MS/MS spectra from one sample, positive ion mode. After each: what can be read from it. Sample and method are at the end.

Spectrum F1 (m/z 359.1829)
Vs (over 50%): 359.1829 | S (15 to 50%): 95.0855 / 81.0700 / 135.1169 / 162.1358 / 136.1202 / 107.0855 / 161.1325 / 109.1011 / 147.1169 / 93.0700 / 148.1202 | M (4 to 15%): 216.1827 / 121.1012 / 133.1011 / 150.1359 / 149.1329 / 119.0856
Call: The ion is C19H28NaO5+. This ion alone may not settle the call. Confidence 0.93. tR 5.7 min.
Peaks:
  m/z 81.0700 C6H9+
  m/z 93.0700 C7H9+
  m/z 95.0855 C7H11+
  m/z 107.0855 C8H11+
  m/z 109.1011 C8H13+
  m/z 119.0856 C9H11+
  m/z 149.1329 C11H17+
  m/z 161.1325 C12H17+
  m/z 359.1829 precursor

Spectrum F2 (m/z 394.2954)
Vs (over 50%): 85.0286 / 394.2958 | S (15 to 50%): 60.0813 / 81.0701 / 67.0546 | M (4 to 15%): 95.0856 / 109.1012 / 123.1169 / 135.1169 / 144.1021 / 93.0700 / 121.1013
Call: Level 3: CAR 16:3 | C23H39NO4 | [M+H]+. The chain is known only by its carbons and double bonds. tR 5.9 min.
Peaks:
  m/z 60.0813 C3H10N+
  m/z 67.0546 C5H7+
  m/z 81.0701 C6H9+
  m/z 85.0286 C4H5O2+
  m/z 93.0700 C7H9+
  m/z 95.0856 C7H11+
  m/z 109.1012 C8H13+
  m/z 123.1169 C9H15+
  m/z 144.1021 C7H14NO2+
  m/z 394.2958 precursor

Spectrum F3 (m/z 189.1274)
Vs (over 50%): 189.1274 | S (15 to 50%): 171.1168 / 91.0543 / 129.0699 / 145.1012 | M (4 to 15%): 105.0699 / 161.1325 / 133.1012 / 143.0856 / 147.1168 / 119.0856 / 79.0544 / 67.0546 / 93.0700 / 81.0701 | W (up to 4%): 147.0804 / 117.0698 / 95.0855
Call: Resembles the [M+H-2H2O]+ spectrum of Dihydrojasmonic Acid (CCCCCC1C(=O)CCC1CC(=O)O, m/z 177.1274); the precursor differs by +C. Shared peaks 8, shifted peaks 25. That gives C13H17O+. The scaffold is a hypothesis. tR 5.9 min.
Peaks:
  m/z 67.0546 C5H7+
  m/z 79.0544 C6H7+
  m/z 81.0701 C6H9+
  m/z 91.0543 C7H7+
  m/z 93.0700 C7H9+
  m/z 95.0855 C7H11+
  m/z 105.0699 C8H9+
  m/z 117.0698 C9H9+
  m/z 119.0856 C9H11+
  m/z 129.0699 C10H9+
  m/z 143.0856 C11H11+
  m/z 147.0804 C10H11O+
  m/z 161.1325 C12H17+
  m/z 171.1168 C13H15+
  m/z 189.1274 precursor

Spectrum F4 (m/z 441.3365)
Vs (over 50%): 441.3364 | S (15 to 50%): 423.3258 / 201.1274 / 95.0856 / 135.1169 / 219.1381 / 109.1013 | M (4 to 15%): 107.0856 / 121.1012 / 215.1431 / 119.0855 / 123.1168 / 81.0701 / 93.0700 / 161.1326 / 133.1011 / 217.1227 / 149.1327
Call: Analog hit: Trametenolic acid | CC(C)=CCCC(C(=O)O)C1CCC2(C)C3=C(CCC12C)C1(C)CCC(O)C(C)(C)C1CC3 | [M+H-H2O]+ | delta +1.9793 | +O -CH2. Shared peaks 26, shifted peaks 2. Ion formula C29H45O3+. The formula is firmer than the structure. tR 6.0 min.
Peaks:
  m/z 81.0701 C6H9+
  m/z 93.0700 C7H9+
  m/z 95.0856 C7H11+
  m/z 107.0856 C8H11+
  m/z 109.1013 C8H13+
  m/z 119.0855 C9H11+
  m/z 123.1168 C9H15+
  m/z 149.1327 C11H17+
  m/z 161.1326 C12H17+
  m/z 201.1274 C14H17O+
  m/z 441.3364 precursor

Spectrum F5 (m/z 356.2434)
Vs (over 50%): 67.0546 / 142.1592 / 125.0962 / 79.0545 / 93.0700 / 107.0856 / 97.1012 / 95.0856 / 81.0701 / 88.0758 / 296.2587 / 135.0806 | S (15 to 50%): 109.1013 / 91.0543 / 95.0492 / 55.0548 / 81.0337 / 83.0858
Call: The ion is C19H34NO5+. Confidence 0.96. tR 6.1 min.
Peaks:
  m/z 55.0548 C4H7+
  m/z 67.0546 C5H7+
  m/z 79.0545 C6H7+
  m/z 81.0337 C5H5O+
  m/z 81.0701 C6H9+
  m/z 83.0858 C6H11+
  m/z 88.0758 C4H10NO+
  m/z 91.0543 C7H7+
  m/z 93.0700 C7H9+
  m/z 95.0492 C6H7O+
  m/z 95.0856 C7H11+
  m/z 97.1012 C7H13+
  m/z 107.0856 C8H11+
  m/z 109.1013 C8H13+
  m/z 125.0962 C8H13O+
  m/z 135.0806 C9H11O+
  m/z 142.1592 C9H20N+

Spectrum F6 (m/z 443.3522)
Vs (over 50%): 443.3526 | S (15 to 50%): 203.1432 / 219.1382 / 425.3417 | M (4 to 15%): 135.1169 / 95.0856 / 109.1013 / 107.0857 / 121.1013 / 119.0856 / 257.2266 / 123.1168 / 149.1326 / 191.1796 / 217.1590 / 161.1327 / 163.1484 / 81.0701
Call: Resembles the [M+H]+ spectrum of 22-Hydoxy-2-hopen-1-one (CC(C)(O)C1CCC2(C)C1CCC1(C)C2CCC2C3(C)C(=O)C=CC(C)(C)C3CCC21C, m/z 441.3727); the precursor differs by +O -CH2. (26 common, 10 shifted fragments) So [M+H]+ of C29H46O3. The formula is firmer than the structure. tR 6.1 min.
Peaks:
  m/z 81.0701 C6H9+
  m/z 95.0856 C7H11+
  m/z 107.0857 C8H11+
  m/z 109.1013 C8H13+
  m/z 119.0856 C9H11+
  m/z 123.1168 C9H15+
  m/z 149.1326 C11H17+
  m/z 161.1327 C12H17+
  m/z 163.1484 C12H19+
  m/z 191.1796 C14H23+
  m/z 203.1432 C14H19O+
  m/z 217.1590 C15H21O+
  m/z 425.3417 C29H45O2+
  m/z 443.3526 precursor

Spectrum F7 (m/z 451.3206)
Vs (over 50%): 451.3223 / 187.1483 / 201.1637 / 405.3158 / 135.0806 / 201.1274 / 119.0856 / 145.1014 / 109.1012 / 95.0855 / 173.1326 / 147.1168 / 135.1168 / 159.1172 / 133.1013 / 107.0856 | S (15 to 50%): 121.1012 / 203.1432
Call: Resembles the [M+H-H2O]+ spectrum of 3-Hydroxy-11-ursen-28,13-olide (CC1CCC23CCC4(C)C5(C)CCC6C(C)(C)C(O)CCC6(C)C5C=CC4(OC2=O)C3C1C, m/z 437.3414); the precursor differs by +O -H2. (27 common, 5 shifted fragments) That gives C30H43O3+. Treat the relationship as a lead only. tR 6.1 min.
Peaks:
  m/z 95.0855 C7H11+
  m/z 107.0856 C8H11+
  m/z 109.1012 C8H13+
  m/z 119.0856 C9H11+
  m/z 135.0806 C9H11O+
  m/z 159.1172 C12H15+
  m/z 173.1326 C13H17+
  m/z 187.1483 C14H19+
  m/z 201.1274 C14H17O+
  m/z 201.1637 C15H21+
  m/z 203.1432 C14H19O+
  m/z 405.3158 C29H41O+
  m/z 451.3223 precursor

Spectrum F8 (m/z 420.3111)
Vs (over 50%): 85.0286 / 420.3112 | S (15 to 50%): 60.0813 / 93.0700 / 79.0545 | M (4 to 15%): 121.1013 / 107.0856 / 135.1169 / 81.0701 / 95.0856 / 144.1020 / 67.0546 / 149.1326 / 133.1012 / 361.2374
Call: Fragments are those of a acylcarnitine. Mass fits CAR 18:4, C25H41NO4, as [M+H]+. tR 6.1 min.
Peaks:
  m/z 60.0813 C3H10N+
  m/z 67.0546 C5H7+
  m/z 79.0545 C6H7+
  m/z 81.0701 C6H9+
  m/z 85.0286 C4H5O2+
  m/z 93.0700 C7H9+
  m/z 95.0856 C7H11+
  m/z 107.0856 C8H11+
  m/z 144.1020 C7H14NO2+
  m/z 149.1326 C11H17+
  m/z 361.2374 C22H33O4+
  m/z 420.3112 precursor

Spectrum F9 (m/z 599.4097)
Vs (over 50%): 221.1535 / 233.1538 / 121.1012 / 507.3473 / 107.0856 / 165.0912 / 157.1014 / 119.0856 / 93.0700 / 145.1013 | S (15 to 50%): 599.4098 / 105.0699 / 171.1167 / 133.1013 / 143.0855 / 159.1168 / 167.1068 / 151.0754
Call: The ion is C40H55O4+. Confidence 0.99. tR 6.2 min.
Peaks:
  m/z 93.0700 C7H9+
  m/z 105.0699 C8H9+
  m/z 107.0856 C8H11+
  m/z 119.0856 C9H11+
  m/z 143.0855 C11H11+
  m/z 151.0754 C9H11O2+
  m/z 157.1014 C12H13+
  m/z 159.1168 C12H15+
  m/z 165.0912 C10H13O2+
  m/z 167.1068 C10H15O2+
  m/z 171.1167 C13H15+
  m/z 221.1535 C14H21O2+
  m/z 233.1538 C15H21O2+
  m/z 507.3473 C33H47O4+
  m/z 599.4098 precursor

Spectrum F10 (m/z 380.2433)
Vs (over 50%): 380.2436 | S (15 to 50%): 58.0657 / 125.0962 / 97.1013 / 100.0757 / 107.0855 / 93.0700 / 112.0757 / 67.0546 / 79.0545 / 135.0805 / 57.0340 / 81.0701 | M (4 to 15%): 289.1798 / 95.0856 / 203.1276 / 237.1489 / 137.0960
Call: The ion is C21H34NO5+. Confidence 0.96. tR 6.2 min.
Peaks:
  m/z 57.0340 C3H5O+
  m/z 58.0657 C3H8N+
  m/z 67.0546 C5H7+
  m/z 79.0545 C6H7+
  m/z 81.0701 C6H9+
  m/z 93.0700 C7H9+
  m/z 95.0856 C7H11+
  m/z 97.1013 C7H13+
  m/z 100.0757 C5H10NO+
  m/z 107.0855 C8H11+
  m/z 112.0757 C6H10NO+
  m/z 125.0962 C8H13O+
  m/z 135.0805 C9H11O+
  m/z 137.0960 C9H13O+
  m/z 203.1276 C10H19O4+
  m/z 237.1489 C14H21O3+
  m/z 289.1798 C18H25O3+
  m/z 380.2436 precursor

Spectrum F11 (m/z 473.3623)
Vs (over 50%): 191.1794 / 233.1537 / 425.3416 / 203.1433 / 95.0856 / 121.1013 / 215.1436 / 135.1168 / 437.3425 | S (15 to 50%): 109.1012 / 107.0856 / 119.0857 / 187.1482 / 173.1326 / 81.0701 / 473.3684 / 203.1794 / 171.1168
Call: C30H49O4+; most likely C30H48O4 as [M+H]+. No structure assigned. Confidence 0.92. tR 6.3 min.
Peaks:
  m/z 81.0701 C6H9+
  m/z 95.0856 C7H11+
  m/z 107.0856 C8H11+
  m/z 109.1012 C8H13+
  m/z 119.0857 C9H11+
  m/z 171.1168 C13H15+
  m/z 173.1326 C13H17+
  m/z 187.1482 C14H19+
  m/z 191.1794 C14H23+
  m/z 203.1433 C14H19O+
  m/z 203.1794 C15H23+
  m/z 215.1436 C15H19O+
  m/z 233.1537 C15H21O2+
  m/z 425.3416 C29H45O2+
  m/z 437.3425 C30H45O2+

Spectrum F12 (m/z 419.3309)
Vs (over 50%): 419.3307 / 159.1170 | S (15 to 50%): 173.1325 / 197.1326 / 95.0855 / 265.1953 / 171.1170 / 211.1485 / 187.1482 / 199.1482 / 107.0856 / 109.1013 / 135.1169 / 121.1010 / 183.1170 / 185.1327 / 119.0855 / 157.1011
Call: Ion formula probably C30H43O+. Confidence 0.76. tR 6.3 min.
Peaks:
  m/z 95.0855 C7H11+
  m/z 107.0856 C8H11+
  m/z 109.1013 C8H13+
  m/z 119.0855 C9H11+
  m/z 157.1011 C12H13+
  m/z 159.1170 C12H15+
  m/z 171.1170 C13H15+
  m/z 173.1325 C13H17+
  m/z 183.1170 C14H15+
  m/z 185.1327 C14H17+
  m/z 187.1482 C14H19+
  m/z 197.1326 C15H17+
  m/z 199.1482 C15H19+
  m/z 211.1485 C16H19+
  m/z 265.1953 C20H25+
  m/z 419.3307 precursor

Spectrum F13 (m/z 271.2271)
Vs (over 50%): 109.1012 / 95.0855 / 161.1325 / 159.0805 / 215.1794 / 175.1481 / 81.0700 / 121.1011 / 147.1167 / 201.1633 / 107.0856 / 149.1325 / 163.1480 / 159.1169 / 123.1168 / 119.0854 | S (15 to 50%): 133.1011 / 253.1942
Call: The ion is C16H31O3+. Confidence 0.98. tR 6.4 min.
Peaks:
  m/z 81.0700 C6H9+
  m/z 95.0855 C7H11+
  m/z 107.0856 C8H11+
  m/z 109.1012 C8H13+
  m/z 119.0854 C9H11+
  m/z 123.1168 C9H15+
  m/z 149.1325 C11H17+
  m/z 175.1481 C13H19+
  m/z 201.1633 C15H21+

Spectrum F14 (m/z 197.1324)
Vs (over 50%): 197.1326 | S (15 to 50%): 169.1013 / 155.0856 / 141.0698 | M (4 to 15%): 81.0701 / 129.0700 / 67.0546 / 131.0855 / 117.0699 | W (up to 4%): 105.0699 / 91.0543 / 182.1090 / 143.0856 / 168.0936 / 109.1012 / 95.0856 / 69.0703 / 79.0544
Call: The ion is C15H17+. Confidence 0.99. tR 6.4 min.
Peaks:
  m/z 67.0546 C5H7+
  m/z 69.0703 C5H9+
  m/z 79.0544 C6H7+
  m/z 81.0701 C6H9+
  m/z 91.0543 C7H7+
  m/z 95.0856 C7H11+
  m/z 105.0699 C8H9+
  m/z 109.1012 C8H13+
  m/z 117.0699 C9H9+
  m/z 129.0700 C10H9+
  m/z 141.0698 C11H9+
  m/z 143.0856 C11H11+
  m/z 155.0856 C12H11+
  m/z 169.1013 C13H13+
  m/z 182.1090 C14H14+•
  m/z 197.1326 precursor

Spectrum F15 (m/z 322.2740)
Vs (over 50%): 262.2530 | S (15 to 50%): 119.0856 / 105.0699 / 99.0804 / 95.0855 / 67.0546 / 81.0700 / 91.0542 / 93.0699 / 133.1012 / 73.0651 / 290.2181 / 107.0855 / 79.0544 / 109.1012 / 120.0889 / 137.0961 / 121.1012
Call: The ion is C20H36NO2+. Confidence 0.94. tR 6.5 min.
Peaks:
  m/z 67.0546 C5H7+
  m/z 73.0651 C4H9O+
  m/z 79.0544 C6H7+
  m/z 81.0700 C6H9+
  m/z 91.0542 C7H7+
  m/z 93.0699 C7H9+
  m/z 95.0855 C7H11+
  m/z 99.0804 C6H11O+
  m/z 105.0699 C8H9+
  m/z 107.0855 C8H11+
  m/z 109.1012 C8H13+
  m/z 119.0856 C9H11+
  m/z 137.0961 C9H13O+
  m/z 262.2530 C18H32N+

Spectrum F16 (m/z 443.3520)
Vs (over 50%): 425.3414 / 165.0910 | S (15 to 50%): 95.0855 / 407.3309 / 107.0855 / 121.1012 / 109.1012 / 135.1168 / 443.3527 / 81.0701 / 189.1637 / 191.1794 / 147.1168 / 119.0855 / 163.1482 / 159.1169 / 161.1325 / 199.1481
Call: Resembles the [M+H-H2O]+ spectrum of Protopanaxatriol (CC(C)=CCCC(C)(O)C1CCC2(C)C1C(O)CC1C3(C)CCC(O)C(C)(C)C3C(O)CC12C, m/z 459.3833); the precursor differs by -CH4. (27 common, 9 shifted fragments) Ion formula C29H47O3+. The formula is firmer than the structure. tR 6.5 min.
Peaks:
  m/z 81.0701 C6H9+
  m/z 95.0855 C7H11+
  m/z 107.0855 C8H11+
  m/z 109.1012 C8H13+
  m/z 119.0855 C9H11+
  m/z 159.1169 C12H15+
  m/z 161.1325 C12H17+
  m/z 163.1482 C12H19+
  m/z 189.1637 C14H21+
  m/z 191.1794 C14H23+
  m/z 199.1481 C15H19+
  m/z 407.3309 C29H43O+
  m/z 425.3414 C29H45O2+
  m/z 443.3527 precursor

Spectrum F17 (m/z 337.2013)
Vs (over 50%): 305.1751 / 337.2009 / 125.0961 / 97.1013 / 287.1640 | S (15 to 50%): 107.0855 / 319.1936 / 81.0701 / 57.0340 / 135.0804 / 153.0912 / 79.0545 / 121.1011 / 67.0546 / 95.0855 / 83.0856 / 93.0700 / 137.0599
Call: The ion is C19H29O5+. Confidence 0.99. tR 6.5 min.
Peaks:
  m/z 57.0340 C3H5O+
  m/z 67.0546 C5H7+
  m/z 79.0545 C6H7+
  m/z 81.0701 C6H9+
  m/z 83.0856 C6H11+
  m/z 93.0700 C7H9+
  m/z 95.0855 C7H11+
  m/z 97.1013 C7H13+
  m/z 107.0855 C8H11+
  m/z 125.0961 C8H13O+
  m/z 135.0804 C9H11O+
  m/z 137.0599 C8H9O2+
  m/z 153.0912 C9H13O2+
  m/z 287.1640 C18H23O3+
  m/z 305.1751 C18H25O4+
  m/z 337.2009 precursor

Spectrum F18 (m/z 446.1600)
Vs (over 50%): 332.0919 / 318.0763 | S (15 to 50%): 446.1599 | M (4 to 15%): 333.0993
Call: Level 4: C26H23NO6 | [M+H]+. tR 6.5 min.
Peaks:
  m/z 318.0763 C19H12NO4+
  m/z 332.0919 C20H14NO4+
  m/z 446.1599 precursor

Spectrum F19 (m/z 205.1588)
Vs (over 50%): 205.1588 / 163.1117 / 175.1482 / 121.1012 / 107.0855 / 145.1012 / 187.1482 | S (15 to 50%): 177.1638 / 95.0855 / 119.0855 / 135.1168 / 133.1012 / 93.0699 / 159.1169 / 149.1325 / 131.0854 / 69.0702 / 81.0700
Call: Level 3: related to the [M+H-2H2O]+ ion of 5-hydroxyculmorin, CC1(C)C(O)CCC2(C)C3C(O)CC2(C)C(O)C31, with -CH2 (-14.0157 Da). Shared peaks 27, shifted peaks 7. That gives C14H21O+. The scaffold is a hypothesis. tR 6.6 min.
Peaks:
  m/z 69.0702 C5H9+
  m/z 81.0700 C6H9+
  m/z 93.0699 C7H9+
  m/z 95.0855 C7H11+
  m/z 107.0855 C8H11+
  m/z 119.0855 C9H11+
  m/z 149.1325 C11H17+
  m/z 159.1169 C12H15+
  m/z 163.1117 C11H15O+
  m/z 175.1482 C13H19+
  m/z 177.1638 C13H21+
  m/z 187.1482 C14H19+
  m/z 205.1588 precursor

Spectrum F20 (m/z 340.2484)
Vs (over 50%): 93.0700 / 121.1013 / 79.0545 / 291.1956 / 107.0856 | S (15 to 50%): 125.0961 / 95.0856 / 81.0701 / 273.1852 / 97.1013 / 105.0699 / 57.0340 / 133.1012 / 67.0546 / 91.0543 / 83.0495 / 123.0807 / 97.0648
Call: The ion is C19H34NO4+. Confidence 1.00. tR 6.7 min.
Peaks:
  m/z 57.0340 C3H5O+
  m/z 67.0546 C5H7+
  m/z 79.0545 C6H7+
  m/z 81.0701 C6H9+
  m/z 83.0495 C5H7O+
  m/z 91.0543 C7H7+
  m/z 93.0700 C7H9+
  m/z 95.0856 C7H11+
  m/z 97.0648 C6H9O+
  m/z 97.1013 C7H13+
  m/z 105.0699 C8H9+
  m/z 107.0856 C8H11+
  m/z 123.0807 C8H11O+
  m/z 125.0961 C8H13O+
  m/z 273.1852 C18H25O2+
  m/z 291.1956 C18H27O3+

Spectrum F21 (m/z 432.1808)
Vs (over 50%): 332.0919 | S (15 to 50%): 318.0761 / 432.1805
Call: Ion formula probably C26H26NO5+. Confidence 0.82. tR 6.7 min.
Peaks:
  m/z 318.0761 C19H12NO4+
  m/z 332.0919 C20H14NO4+
  m/z 432.1805 precursor

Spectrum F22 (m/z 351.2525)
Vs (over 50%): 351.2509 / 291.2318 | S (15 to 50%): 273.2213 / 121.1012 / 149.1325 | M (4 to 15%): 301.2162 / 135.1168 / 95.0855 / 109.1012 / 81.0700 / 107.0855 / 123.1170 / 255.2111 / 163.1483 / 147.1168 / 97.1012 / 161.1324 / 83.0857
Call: 1-Naphthalenepentanoic acid, decahydro-5-(methoxycarbonyl)-beta,5,8a-trimethyl-2-methylene-, C21H34O4, [M+H]+, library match (level 2). SMILES C=C1CCC2C(C)(C(=O)OC)CCCC2(C)C1CCC(C)CC(=O)O. tR 6.8 min.
Peaks:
  m/z 81.0700 C6H9+
  m/z 83.0857 C6H11+
  m/z 95.0855 C7H11+
  m/z 97.1012 C7H13+
  m/z 107.0855 C8H11+
  m/z 109.1012 C8H13+
  m/z 123.1170 C9H15+
  m/z 149.1325 C11H17+
  m/z 161.1324 C12H17+
  m/z 163.1483 C12H19+
  m/z 255.2111 C19H27+
  m/z 273.2213 C19H29O+
  m/z 291.2318 C19H31O2+
  m/z 301.2162 C20H29O2+
  m/z 351.2509 precursor

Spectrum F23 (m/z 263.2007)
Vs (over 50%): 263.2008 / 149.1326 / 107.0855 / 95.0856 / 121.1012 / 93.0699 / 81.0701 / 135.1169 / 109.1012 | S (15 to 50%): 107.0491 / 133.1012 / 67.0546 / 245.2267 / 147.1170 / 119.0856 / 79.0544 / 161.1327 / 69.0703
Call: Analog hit: FA 18:3;O | [M+H-H2O]+ | delta -14.0157 | -CH2. 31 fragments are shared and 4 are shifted. That gives C17H27O2+. The scaffold is a hypothesis. tR 6.8 min.
Peaks:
  m/z 67.0546 C5H7+
  m/z 69.0703 C5H9+
  m/z 79.0544 C6H7+
  m/z 81.0701 C6H9+
  m/z 93.0699 C7H9+
  m/z 95.0856 C7H11+
  m/z 107.0491 C7H7O+
  m/z 107.0855 C8H11+
  m/z 109.1012 C8H13+
  m/z 119.0856 C9H11+
  m/z 149.1326 C11H17+
  m/z 161.1327 C12H17+
  m/z 263.2008 precursor

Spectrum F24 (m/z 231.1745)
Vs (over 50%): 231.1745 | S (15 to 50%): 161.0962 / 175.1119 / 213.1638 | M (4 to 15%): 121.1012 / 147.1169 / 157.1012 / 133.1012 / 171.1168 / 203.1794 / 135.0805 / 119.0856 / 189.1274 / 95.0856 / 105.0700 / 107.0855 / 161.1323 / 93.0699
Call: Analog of Nootkatone (C=C(C)C1CCC2=CC(=O)CC(C)C2(C)C1); mass difference +12.0000, +C. (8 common, 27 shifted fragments) Ion C16H23O+, neutral C16H22O. Treat the relationship as a lead only. tR 6.8 min.
Peaks:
  m/z 93.0699 C7H9+
  m/z 95.0856 C7H11+
  m/z 105.0700 C8H9+
  m/z 107.0855 C8H11+
  m/z 119.0856 C9H11+
  m/z 135.0805 C9H11O+
  m/z 157.1012 C12H13+
  m/z 161.0962 C11H13O+
  m/z 161.1323 C12H17+
  m/z 171.1168 C13H15+
  m/z 175.1119 C12H15O+
  m/z 189.1274 C13H17O+
  m/z 203.1794 C15H23+
  m/z 213.1638 C16H21+
  m/z 231.1745 precursor

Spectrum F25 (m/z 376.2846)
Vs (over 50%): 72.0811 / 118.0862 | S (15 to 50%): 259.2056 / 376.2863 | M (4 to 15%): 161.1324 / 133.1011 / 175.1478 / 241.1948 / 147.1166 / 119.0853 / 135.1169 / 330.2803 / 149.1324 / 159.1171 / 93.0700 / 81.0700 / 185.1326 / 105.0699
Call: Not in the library, but it fragments like FA 18:4 amide of leucine offset by -14.0157 = -CH2. 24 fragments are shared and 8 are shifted. So [M+H]+ of C23H37NO3. Probably one CH2 fewer (demethylated form or lower homolog); the site is not known. The scaffold is a hypothesis. tR 7.2 min.
Peaks:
  m/z 72.0811 C4H10N+
  m/z 81.0700 C6H9+
  m/z 93.0700 C7H9+
  m/z 105.0699 C8H9+
  m/z 118.0862 C5H12NO2+
  m/z 119.0853 C9H11+
  m/z 149.1324 C11H17+
  m/z 159.1171 C12H15+
  m/z 161.1324 C12H17+
  m/z 175.1478 C13H19+
  m/z 185.1326 C14H17+
  m/z 241.1948 C18H25+
  m/z 259.2056 C18H27O+
  m/z 376.2863 precursor

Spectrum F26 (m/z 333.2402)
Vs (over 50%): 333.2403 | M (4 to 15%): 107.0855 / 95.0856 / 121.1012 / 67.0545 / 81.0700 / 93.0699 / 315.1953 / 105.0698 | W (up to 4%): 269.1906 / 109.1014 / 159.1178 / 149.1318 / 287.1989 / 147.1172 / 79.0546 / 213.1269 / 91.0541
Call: The ion is C19H34NaO3+. This ion alone may not settle the call. Confidence 0.98. tR 7.2 min.
Peaks:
  m/z 67.0545 C5H7+
  m/z 79.0546 C6H7+
  m/z 81.0700 C6H9+
  m/z 91.0541 C7H7+
  m/z 93.0699 C7H9+
  m/z 95.0856 C7H11+
  m/z 105.0698 C8H9+
  m/z 107.0855 C8H11+
  m/z 109.1014 C8H13+
  m/z 149.1318 C11H17+
  m/z 159.1178 C12H15+
  m/z 287.1989 C17H28NaO2+
  m/z 333.2403 precursor

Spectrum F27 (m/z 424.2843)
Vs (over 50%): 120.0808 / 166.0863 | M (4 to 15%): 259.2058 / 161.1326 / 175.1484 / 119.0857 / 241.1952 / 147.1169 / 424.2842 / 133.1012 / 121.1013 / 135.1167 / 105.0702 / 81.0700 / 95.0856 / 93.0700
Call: C27H38NO3+; most likely C27H37NO3 as [M+H]+. No structure assigned. Confidence 0.95. tR 7.4 min.
Peaks:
  m/z 81.0700 C6H9+
  m/z 93.0700 C7H9+
  m/z 95.0856 C7H11+
  m/z 105.0702 C8H9+
  m/z 119.0857 C9H11+
  m/z 120.0808 C8H10N+
  m/z 161.1326 C12H17+
  m/z 166.0863 C9H12NO2+
  m/z 175.1484 C13H19+
  m/z 241.1952 C18H25+
  m/z 259.2058 C18H27O+
  m/z 424.2842 precursor

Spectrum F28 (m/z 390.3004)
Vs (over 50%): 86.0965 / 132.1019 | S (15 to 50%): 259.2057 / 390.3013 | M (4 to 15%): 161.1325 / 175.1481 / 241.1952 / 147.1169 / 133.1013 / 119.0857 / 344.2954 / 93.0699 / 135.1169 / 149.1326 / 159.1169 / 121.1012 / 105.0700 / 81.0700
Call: [M+H]+ of FA 18:4 amide of leucine, C24H39NO3; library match, given at the level the spectrum supports. tR 7.4 min.
Peaks:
  m/z 81.0700 C6H9+
  m/z 86.0965 C5H12N+
  m/z 93.0699 C7H9+
  m/z 105.0700 C8H9+
  m/z 119.0857 C9H11+
  m/z 132.1019 C6H14NO2+
  m/z 149.1326 C11H17+
  m/z 159.1169 C12H15+
  m/z 161.1325 C12H17+
  m/z 175.1481 C13H19+
  m/z 241.1952 C18H25+
  m/z 259.2057 C18H27O+
  m/z 344.2954 C23H38NO+
  m/z 390.3013 precursor

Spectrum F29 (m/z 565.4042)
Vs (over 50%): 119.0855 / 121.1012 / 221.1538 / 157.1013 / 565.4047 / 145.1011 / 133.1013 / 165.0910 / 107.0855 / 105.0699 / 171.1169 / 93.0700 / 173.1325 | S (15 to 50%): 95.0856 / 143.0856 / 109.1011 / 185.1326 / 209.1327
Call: The ion is C40H53O2+. Class: Prenol lipids. Confidence 0.99. tR 7.7 min.
Structure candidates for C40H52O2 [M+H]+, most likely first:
  0.07 Alloxanthin, CC(C#CC1=C(C)CC(O)CC1(C)C)=CC=CC(C)=CC=CC=C(C)C=CC=C(C)C#CC1=C(C)CC(O)CC1(C)C
  0.03 CC(C#CC1=C(C)C=CCC1(C)C)=CC=CC(C)=CC=CC=C(C)C=CC=C(C)C=CC12OC(CC1(C)C)CC2(C)O (in silico)
  0.90 something else
Peaks:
  m/z 93.0700 C7H9+
  m/z 95.0856 C7H11+
  m/z 105.0699 C8H9+
  m/z 107.0855 C8H11+
  m/z 109.1011 C8H13+
  m/z 119.0855 C9H11+
  m/z 143.0856 C11H11+
  m/z 157.1013 C12H13+
  m/z 165.0910 C10H13O2+
  m/z 171.1169 C13H15+
  m/z 173.1325 C13H17+
  m/z 185.1326 C14H17+
  m/z 209.1327 C16H17+
  m/z 221.1538 C14H21O2+
  m/z 565.4047 precursor

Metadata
Source given for the study: environmental samples
Instrument: Q Exactive
Method: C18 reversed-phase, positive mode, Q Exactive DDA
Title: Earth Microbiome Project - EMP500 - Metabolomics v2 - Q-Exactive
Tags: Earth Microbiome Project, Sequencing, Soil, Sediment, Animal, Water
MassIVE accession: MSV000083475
